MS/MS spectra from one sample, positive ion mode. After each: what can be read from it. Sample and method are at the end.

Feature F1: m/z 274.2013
Minor (below 10%): m/z 55.0547 [C4H7+]; 123.0807
Moderate (10-40%): m/z 67.0546 [C5H7+]; 69.0702 [C5H9+]; 81.0700 [C6H9+]; 83.0856 [C6H11+]; 85.0648 [C5H9O+]; 93.0700 [C7H9+]; 95.0855 [C7H11+]; 97.0648 [C6H9O+]; 97.1012 [C7H13+]; 99.0804 [C6H11O+]; 107.0856 [C8H11+]; 109.1013 [C8H13+]; 111.0805 [C7H11O+]; 121.1013; 123.1169; 133.1014 [C10H13+]; 135.1171 [C10H15+]; 149.1325 [C11H17+]; 175.1482 [C13H19+]; 193.1590 [C13H21O+]; 211.1692 [C13H23O2+]; 221.1537 [C14H21O2+]; 228.1957 [C13H26NO2+]; 230.1744 [C12H24NO3+]; 239.1643 [C14H23O3+]
Major (above 40% of base peak): m/z 212.1646 [C12H22NO2+]
Identity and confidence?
Composition C14H28NO4+; not identified further. RT 3.5 min.

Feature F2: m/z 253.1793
Moderate (10-40%): m/z 57.0703 [C4H9+]; 67.0546 [C5H7+]; 71.0494 [C4H7O+]; 83.0856 [C6H11+]; 93.0698 [C7H9+]; 99.0440; 99.0804; 113.0598 [C6H9O2+]; 115.0754 [C6H11O2+]; 119.0856 [C9H11+]; 133.1014 [C10H13+]; 219.1379; 235.1696 [C15H23O2+]; 237.1486
Major (above 40% of base peak): m/z 81.0700 [C6H9+]; 95.0855 [C7H11+]; 97.0648 [C6H9O+]; 107.0856 [C8H11+]; 109.1013 [C8H13+]; 121.1013; 123.0806; 135.1171 [C10H15+]; 137.0963 [C9H13O+]; 159.1169 [C12H15+]; 177.1276 [C12H17O+]; 179.1069 [C11H15O2+]; 236.1620; 253.1778 [precursor]
What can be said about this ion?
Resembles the [M+H-H2O]+ spectrum of 2-Methyl-6-methylidene-9-propan-2-yl-11-oxatricyclo[6.2.1.01,5]undecan-8-ol (C=C1CC2(O)OC3(CC2C(C)C)C(C)CCC13, m/z 219.1743); the precursor differs by +H2O2. 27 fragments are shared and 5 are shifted. That gives C15H25O3+. The link is tentative. RT 3.6 min.

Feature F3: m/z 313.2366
Moderate (10-40%): m/z 57.0703 [C4H9+]; 67.0545 [C5H7+]; 69.0702 [C5H9+]; 71.0494 [C4H7O+]; 71.0857 [C5H11+]; 93.0698 [C7H9+]; 95.0491 [C6H7O+]; 107.0856 [C8H11+]; 119.0857 [C9H11+]; 125.0963 [C8H13O+]; 135.1172 [C10H15+]; 137.0964 [C9H13O+]; 139.1119 [C9H15O+]; 147.1170 [C11H15+]; 149.0963 [C10H13O+]; 165.1275 [C11H17O+]
Major (above 40% of base peak): m/z 81.0700 [C6H9+]; 85.1012 [C6H13+]; 95.0855 [C7H11+]; 97.0648 [C6H9O+]; 109.1013 [C8H13+]; 113.0961 [C7H13O+]; 121.1013; 123.0806; 212.2009; 277.2161 [C18H29O2+]; 295.2267 [C18H31O3+]; 313.2349 [precursor]
Identity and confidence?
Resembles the [M+H-H2O]+ spectrum of 8-hydroxy-8-(3-octyloxiran-2-yl)octanoic acid (CCCCCCCCC1OC1C(O)CCCCCCC(=O)O, m/z 297.2424); the precursor differs by +O. (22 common, 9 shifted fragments) Ion formula C18H33O4+. The link is tentative. RT 3.6 min.

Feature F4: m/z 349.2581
Minor (below 10%): m/z 135.1169 [C10H15+]
Moderate (10-40%): m/z 57.0703 [C4H9+]; 67.0546 [C5H7+]; 69.0702 [C5H9+]; 71.0858 [C5H11+]; 81.0700 [C6H9+]; 93.0698 [C7H9+]; 95.0855 [C7H11+]; 97.0648 [C6H9O+]; 97.1012 [C7H13+]; 99.0804 [C6H11O+]; 107.0856 [C8H11+]; 109.1012 [C8H13+]; 121.1013; 125.0963 [C8H13O+]; 139.1119 [C9H15O+]; 141.1276 [C9H17O+]; 147.1169 [C11H15+]; 149.0962 [C10H13O+]; 155.1068 [C9H15O2+]; 165.1274 [C11H17O+]; 185.1175 [C10H17O3+]; 278.2193; 296.2300
Major (above 40% of base peak): m/z 85.1012 [C6H13+]; 113.0961 [C7H13O+]; 277.2160 [C18H29O2+]; 295.2266 [C18H31O3+]
Annotation?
C18H37O6+; most likely C18H36O6 as [M+H]+. No structure assigned. RT 3.6 min.
Ranked candidates for C18H36O6 [M+H]+: 9,10,12,13-Tetrahydroxyoctadecanoic acid, CCCCCC(O)C(O)CC(O)C(O)CCCCCCCC(=O)O 0.34; Tetrasclerol E, CCCC(O)C(O)CCC(O)C(O)CCCCCCCCC(=O)O 0.06; something else 0.60

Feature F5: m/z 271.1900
Moderate (10-40%): m/z 55.0547 [C4H7+]; 57.0703 [C4H9+]; 67.0545 [C5H7+]; 85.0648 [C5H9O+]; 99.0440 [C5H7O2+]; 99.0804 [C6H11O+]; 101.0598 [C5H9O2+]; 111.0441 [C6H7O2+]; 125.0963 [C8H13O+]; 137.0965 [C9H13O+]; 161.1320 [C12H17+]; 237.1850; 255.1590 [C14H23O4+]; 271.1881 [precursor]
Major (above 40% of base peak): m/z 69.0702 [C5H9+]; 71.0494 [C4H7O+]; 81.0700 [C6H9+]; 83.0856 [C6H11+]; 93.0699 [C7H9+]; 95.0855 [C7H11+]; 97.0648 [C6H9O+]; 107.0856 [C8H11+]; 109.1012 [C8H13+]; 115.0755 [C6H11O2+]; 119.0857 [C9H11+]; 121.1013; 123.0805; 149.1326 [C11H17+]
Annotation?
Composition C15H27O4+; not identified further. RT 3.6 min.

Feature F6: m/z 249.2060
Minor (below 10%): m/z 57.0340; 60.0529; 67.0546 [C5H7+]; 69.0702; 71.0494; 81.0337; 81.0700 [C6H9+]; 85.0649; 95.0856 [C7H11+]; 97.0648; 107.0857 [C8H11+]; 109.1013 [C8H13+]; 115.1120 [C7H15O+]; 119.0858 [C9H11+]; 121.1014; 123.0806; 133.1015 [C10H13+]; 135.1171; 137.0965; 147.1170; 149.0964; 159.1170; 173.1326; 175.1118; 191.1072; 233.1536
Moderate (10-40%): m/z 57.0703 [C4H9+]
Major (above 40% of base peak): m/z 59.0496 [C3H7O+]
Best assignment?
C13H29O4+; most likely C13H28O4 as [M+H]+. No structure assigned. Likely class: Organooxygen compounds. RT 3.7 min.

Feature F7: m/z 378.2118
Moderate (10-40%): m/z 55.0548 [C4H7+]; 57.0339 [C3H5O+]; 59.0496 [C3H7O+]; 67.0545 [C5H7+]; 69.0702 [C5H9+]; 71.0495 [C4H7O+]; 73.0650 [C4H9O+]; 81.0700 [C6H9+]; 83.0856 [C6H11+]; 85.0648 [C5H9O+]; 89.0597 [C4H9O2+]; 93.0699 [C7H9+]; 95.0491 [C6H7O+]; 95.0855 [C7H11+]; 99.0804 [C6H11O+]; 101.0596 [C5H9O2+]; 109.0649 [C7H9O+]; 109.1013 [C8H13+]; 113.0597 [C6H9O2+]; 115.0756 [C6H11O2+]; 123.0805; 133.0862 [C6H13O3+]; 133.1014 [C10H13+]; 151.0966 [C6H15O4+]; 155.1067 [C9H15O2+]
Major (above 40% of base peak): m/z 97.0648 [C6H9O+]; 99.0441 [C5H7O2+]; 111.0806 [C7H11O+]
What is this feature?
Composition C17H32NO8+; not identified further. RT 3.7 min.
Ranked candidates for C17H28O8 [M+NH4]+: C(OCC(COCC1CO1)(COCC1CO1)COCC1CO1)C1CO1 0.25; something else 0.75

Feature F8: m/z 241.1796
Moderate (10-40%): m/z 57.0704 [C4H9+]; 83.0856 [C6H11+]; 85.0649 [C5H9O+]; 97.1012 [C7H13+]; 111.0805 [C7H11O+]; 113.0597; 119.0857 [C9H11+]; 147.1170 [C11H15+]; 149.1325 [C11H17+]; 165.1273; 207.1383
Major (above 40% of base peak): m/z 67.0546 [C5H7+]; 69.0702 [C5H9+]; 71.0494; 81.0700 [C6H9+]; 93.0699 [C7H9+]; 95.0855 [C7H11+]; 97.0648 [C6H9O+]; 107.0856 [C8H11+]; 109.1013 [C8H13+]; 121.1013; 123.0806; 123.1169; 135.1170 [C10H15+]; 161.1324 [C12H17+]; 179.1432 [C12H19O+]; 223.1693 [C14H23O2+]; 241.1793 [precursor]
Identity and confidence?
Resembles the [M+H-H2O]+ spectrum of 8-hydroxy-8-(3-octyloxiran-2-yl)octanoic acid (CCCCCCCCC1OC1C(O)CCCCCCC(=O)O, m/z 297.2424); the precursor differs by -C4H8. 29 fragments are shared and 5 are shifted. Ion formula C14H25O3+. The link is tentative. RT 3.7 min.

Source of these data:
Instrument: Q Exactive
Sample: run type: blank
Data set: Schizophrenia and aging study
